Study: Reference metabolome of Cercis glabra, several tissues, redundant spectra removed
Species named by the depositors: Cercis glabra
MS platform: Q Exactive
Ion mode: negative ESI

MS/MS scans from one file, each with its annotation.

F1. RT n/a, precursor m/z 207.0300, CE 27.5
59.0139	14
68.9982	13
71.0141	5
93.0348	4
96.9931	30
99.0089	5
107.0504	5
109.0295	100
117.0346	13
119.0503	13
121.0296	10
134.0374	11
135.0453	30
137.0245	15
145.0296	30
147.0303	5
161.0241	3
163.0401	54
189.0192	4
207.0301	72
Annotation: Likely formula C10H8O5 ([M-H]-, ion C10H7O5-). Estimated probability 0.99.
Peak formulas, by exact mass: 59.0139: C2H3O2-; 68.9982: C3HO2-; 71.0141: C3H3O2-; 96.9931: C4HO3-; 99.0089: C4H3O3-; 107.0504: C7H7O- loss of C3O4; 109.0295: C6H5O2- loss of C4H2O3; 117.0346: C8H5O- loss of C2H2O4; 119.0503: C8H7O- loss of C2O4; 121.0296: C7H5O2- loss of C3H2O3; 134.0374: C8H6O2-•; 135.0453: C8H7O2- loss of C2O3; 137.0245: C7H5O3- loss of C3H2O2; 145.0296: C9H5O2- loss of CH2O3; 163.0401: C9H7O3- loss of CO2; 207.0301: C10H7O5- precursor

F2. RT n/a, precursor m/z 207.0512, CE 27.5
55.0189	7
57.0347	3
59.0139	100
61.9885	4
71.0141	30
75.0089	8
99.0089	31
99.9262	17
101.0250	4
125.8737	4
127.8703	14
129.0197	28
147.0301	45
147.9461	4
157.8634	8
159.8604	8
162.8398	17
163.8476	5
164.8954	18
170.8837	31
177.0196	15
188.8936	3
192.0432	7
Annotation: Composition C7H11O7-; not identified further. Estimated probability 1.00.
Peak formulas, by exact mass: 55.0189: C3H3O-; 59.0139: C2H3O2-; 71.0141: C3H3O2-; 75.0089: C2H3O3-; 99.0089: C4H3O3-; 101.0250: C4H5O3-; 129.0197: C5H5O4- loss of C2H6O3; 147.0301: C5H7O5- loss of C2H4O2

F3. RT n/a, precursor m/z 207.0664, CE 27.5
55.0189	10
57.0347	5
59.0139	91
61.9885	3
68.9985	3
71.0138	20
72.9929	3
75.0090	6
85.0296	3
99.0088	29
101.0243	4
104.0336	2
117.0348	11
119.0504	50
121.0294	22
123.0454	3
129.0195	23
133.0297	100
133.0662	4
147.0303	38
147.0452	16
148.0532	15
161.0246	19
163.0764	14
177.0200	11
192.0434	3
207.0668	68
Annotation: Composition C11H11O4-; not identified further. Estimated probability 1.00.
Peak formulas, by exact mass: 55.0189: C3H3O-; 57.0347: C3H5O-; 59.0139: C2H3O2-; 71.0138: C3H3O2-; 75.0090: C2H3O3-; 99.0088: C4H3O3-; 101.0243: C4H5O3-; 117.0348: C8H5O- loss of C3H6O3; 119.0504: C8H7O- loss of C3H4O3; 121.0294: C7H5O2- loss of C4H6O2; 129.0195: C5H5O4- loss of C6H6; 133.0297: C8H5O2- loss of C3H6O2; 133.0662: C9H9O- loss of C2H2O3; 147.0452: C9H7O2- loss of C2H4O2; 148.0532: C9H8O2-•; 161.0246: C9H5O3- loss of C2H6O; 163.0764: C10H11O2- loss of CO2; 177.0200: C9H5O4- loss of C2H6; 207.0668: C11H11O4- precursor
